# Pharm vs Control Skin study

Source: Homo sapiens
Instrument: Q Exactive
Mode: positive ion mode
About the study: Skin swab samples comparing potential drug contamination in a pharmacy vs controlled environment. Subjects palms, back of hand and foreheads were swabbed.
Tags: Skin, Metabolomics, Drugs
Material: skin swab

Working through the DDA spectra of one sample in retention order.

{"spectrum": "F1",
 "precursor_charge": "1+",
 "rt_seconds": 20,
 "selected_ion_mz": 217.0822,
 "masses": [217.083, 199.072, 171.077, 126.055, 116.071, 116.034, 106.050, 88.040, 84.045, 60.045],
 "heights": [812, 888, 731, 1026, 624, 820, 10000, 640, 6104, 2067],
 "assignment": ["C8H13N2O5+ precursor", "C8H11N2O4+ (loss of H2O)", "C7H11N2O3+ (loss of CH2O2)", "C6H8NO2+ (loss of C2H5NO3)", "C5H10NO2+", "C4H6NO3+", "C3H8NO3+", "C3H6NO2+", "C4H6NO+", "C2H6NO+"]}
Assignment: Ion formula C8H13N2O5+; adduct and structure open. Class: Carboxylic acids and derivatives. Confidence 1.00.

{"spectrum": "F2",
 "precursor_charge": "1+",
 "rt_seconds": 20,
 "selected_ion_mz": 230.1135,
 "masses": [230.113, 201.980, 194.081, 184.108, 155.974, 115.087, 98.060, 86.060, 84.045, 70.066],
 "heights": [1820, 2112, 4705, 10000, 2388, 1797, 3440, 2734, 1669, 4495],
 "assignment": ["C9H16N3O4+ precursor", "", "", "C8H14N3O2+ (loss of CH2O2)", "", "C5H11N2O+", "C5H8NO+", "C4H8NO+", "C4H6NO+", "C4H8N+"]}
Assignment: Ion formula C9H16N3O4+; adduct and structure open. Confidence 0.96.

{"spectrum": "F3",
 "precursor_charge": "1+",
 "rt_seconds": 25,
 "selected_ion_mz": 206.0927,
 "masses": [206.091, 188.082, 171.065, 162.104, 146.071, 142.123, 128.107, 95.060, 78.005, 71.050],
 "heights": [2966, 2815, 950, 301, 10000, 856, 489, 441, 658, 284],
 "assignment": ["C10H12N3O2+ precursor", "C10H10N3O+ (loss of H2O)", "", "", "C8H8N3+ (loss of C2H4O2)", "", "", "C5H7N2+", "", ""]}
Assignment: Likely formula C10H11N3O2 ([M+H]+, ion C10H12N3O2+). Confidence 0.92.

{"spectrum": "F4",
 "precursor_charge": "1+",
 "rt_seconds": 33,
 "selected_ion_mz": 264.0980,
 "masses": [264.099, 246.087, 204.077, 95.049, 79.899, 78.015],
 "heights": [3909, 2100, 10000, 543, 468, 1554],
 "assignment": ["C12H14N3O4+ precursor", "C12H12N3O3+ (loss of H2O)", "C10H10N3O2+ (loss of C2H4O2)", "C6H7O+", "", ""]}
Assignment: Likely formula C12H13N3O4 ([M+H]+, ion C12H14N3O4+). Class: Carboxylic acids and derivatives. Confidence 0.93.
Candidates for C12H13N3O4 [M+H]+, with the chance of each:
  Olaquindox, Cc1c(C(=O)NCCO)[n+](=O)c2ccccc2n1[O-] (0.28)
  something else (0.72)

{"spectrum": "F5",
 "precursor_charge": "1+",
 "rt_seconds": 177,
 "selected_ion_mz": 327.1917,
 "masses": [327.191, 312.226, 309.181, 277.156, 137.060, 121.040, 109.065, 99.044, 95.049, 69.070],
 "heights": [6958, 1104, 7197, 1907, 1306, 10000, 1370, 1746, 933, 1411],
 "assignment": ["C16H27N2O5+ precursor", "", "C16H25N2O4+ (loss of H2O)", "C15H21N2O3+ (loss of CH6O2)", "C8H9O2+", "C6H5N2O+", "C7H9O+", "C5H7O2+", "C6H7O+", "C5H9+"]}
Assignment: Best ion formula, uncertain: C16H27N2O5+. This ion alone may not settle the call. Confidence 0.65.

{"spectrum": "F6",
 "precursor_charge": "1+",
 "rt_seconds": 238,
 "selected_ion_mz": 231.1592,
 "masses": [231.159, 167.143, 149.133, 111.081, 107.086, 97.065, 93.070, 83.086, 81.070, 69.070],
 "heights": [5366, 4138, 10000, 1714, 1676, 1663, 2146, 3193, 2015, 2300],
 "assignment": ["C12H23O4+ precursor", "C11H19O+ (loss of CH2O2 + H2O)", "C11H17+ (loss of CH6O4)", "C7H11O+", "C8H11+", "C6H9O+", "C7H9+", "C6H11+", "C6H9+", "C5H9+"]}
Assignment: [M+H]+, C12H22O4, O=C(O)CCCCCCCCCCC(=O)O, Dodecanedioic acid [level 2] Chain isomers are possible. (Fatty Acyls)

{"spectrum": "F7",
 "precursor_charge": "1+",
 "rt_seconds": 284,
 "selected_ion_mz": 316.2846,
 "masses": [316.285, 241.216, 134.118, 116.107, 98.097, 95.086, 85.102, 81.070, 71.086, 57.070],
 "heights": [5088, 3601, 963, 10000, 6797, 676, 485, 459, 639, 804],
 "assignment": ["C18H38NO3+ precursor", "C15H29O2+ (loss of C3H9NO)", "C6H16NO2+", "C6H14NO+", "C6H12N+", "C7H11+", "C6H13+", "C6H9+", "C5H11+", "C4H9+"]}
Assignment: Likely formula C18H37NO3 ([M+H]+, ion C18H38NO3+). Class: Fatty Acyls. Confidence 0.98.
Candidates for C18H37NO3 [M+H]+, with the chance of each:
  N,N-bis(2-hydroxypropyl)dodecanamide, CCCCCCCCCCCC(=O)N(CC(C)O)CC(C)O (0.24)
  something else (0.76)

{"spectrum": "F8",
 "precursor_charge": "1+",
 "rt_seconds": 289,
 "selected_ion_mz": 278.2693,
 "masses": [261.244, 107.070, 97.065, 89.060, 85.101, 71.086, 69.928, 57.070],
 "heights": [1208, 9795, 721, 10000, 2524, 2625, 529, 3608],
 "assignment": ["", "C4H11O3+", "C6H9O+", "", "C6H13+", "C5H11+", "", "C4H9+"]}
Assignment: Likely formula C15H32O3 ([M+NH4]+, ion C15H36NO3+). Class: Organooxygen compounds. Confidence 0.94.
Candidates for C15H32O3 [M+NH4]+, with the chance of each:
  2-(2-undecoxyethoxy)ethanol, CCCCCCCCCCCOCCOCCO (0.40)
  2-[2-(9-methyldecoxy)ethoxy]ethanol, CC(C)CCCCCCCCOCCOCCO (0.05)
  something else (0.55)

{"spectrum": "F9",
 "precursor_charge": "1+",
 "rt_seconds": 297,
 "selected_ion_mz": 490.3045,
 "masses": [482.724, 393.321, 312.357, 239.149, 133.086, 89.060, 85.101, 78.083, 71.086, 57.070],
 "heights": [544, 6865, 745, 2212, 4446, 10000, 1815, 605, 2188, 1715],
 "assignment": ["", "C21H45O6+ (loss of H3NO3S)", "", "C10H23O6+", "C6H13O3+", "C4H9O2+", "C6H13+", "", "C5H11+", "C4H9+"]}
Assignment: Likely formula C21H44O9S ([M+NH4]+, ion C21H48NO9S+). Class: Organic sulfuric acids and derivatives. Confidence 0.92.
Candidates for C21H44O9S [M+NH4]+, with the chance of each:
  CCCCCCCCCCCOCCOCCOCCOCCOCCOS(=O)(=O)O (in silico) (0.19)
  something else (0.81)

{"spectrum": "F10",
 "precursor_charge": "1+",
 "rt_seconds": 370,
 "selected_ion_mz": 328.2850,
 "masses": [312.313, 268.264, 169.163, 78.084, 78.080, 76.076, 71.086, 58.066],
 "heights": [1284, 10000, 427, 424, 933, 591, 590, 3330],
 "assignment": ["", "C17H34NO+ (loss of C2H4O2)", "", "", "", "C3H10NO+", "C5H11+", "C3H8N+"]}
Assignment: Ion formula C19H38NO3+; adduct and structure open. Confidence 0.95.

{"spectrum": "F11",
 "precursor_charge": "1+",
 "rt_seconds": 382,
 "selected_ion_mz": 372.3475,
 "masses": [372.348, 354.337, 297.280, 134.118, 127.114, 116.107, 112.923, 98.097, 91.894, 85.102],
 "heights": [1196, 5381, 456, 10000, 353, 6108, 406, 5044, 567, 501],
 "assignment": ["C22H46NO3+ precursor", "C22H44NO2+ (loss of H2O)", "C19H37O2+ (loss of C3H9NO)", "C6H16NO2+", "", "C6H14NO+", "", "C6H12N+", "", "C6H13+"]}
Assignment: Likely formula C22H45NO3 ([M+H]+, ion C22H46NO3+). Class: Fatty Acyls. Confidence 0.99.
Candidates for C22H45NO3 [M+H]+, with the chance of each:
  N,N-bis(2-hydroxypropyl)hexadecanamide, CCCCCCCCCCCCCCCC(=O)N(CC(C)O)CC(C)O (0.47)
  something else (0.53)

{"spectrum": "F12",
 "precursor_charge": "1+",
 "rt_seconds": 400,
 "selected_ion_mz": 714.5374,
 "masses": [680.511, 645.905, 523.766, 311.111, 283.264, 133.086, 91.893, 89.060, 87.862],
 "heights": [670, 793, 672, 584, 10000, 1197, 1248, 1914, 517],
 "assignment": ["", "", "", "", "C18H35O2+", "C6H13O3+", "", "C4H9O2+", ""]}
Assignment: Likely formula C36H72O12 ([M+NH4]+, ion C36H76NO12+). Class: Fatty Acyls. Confidence 0.95.
Candidates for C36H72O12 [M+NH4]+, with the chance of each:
  CCCCCCCCCCCCCCCC(=O)OCCOCCOCCOCCOCCOCCOCCOCCOCCOCCO (0.51)
  something else (0.49)

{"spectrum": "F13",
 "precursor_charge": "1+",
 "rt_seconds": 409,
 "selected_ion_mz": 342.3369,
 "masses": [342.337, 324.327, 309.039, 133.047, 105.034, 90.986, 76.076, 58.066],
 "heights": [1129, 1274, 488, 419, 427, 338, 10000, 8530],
 "assignment": ["C21H44NO2+ precursor", "C21H42NO+ (loss of H2O)", "", "", "", "", "C3H10NO+", "C3H8N+"]}
Assignment: Likely formula C21H43NO2 ([M+H]+, ion C21H44NO2+). Class: Fatty Acyls. Confidence 0.98.
Candidates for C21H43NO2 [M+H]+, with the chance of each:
  N-(2-hydroxypropyl)octadecanamide, CCCCCCCCCCCCCCCCCC(=O)NCC(C)O (0.48)
  something else (0.52)
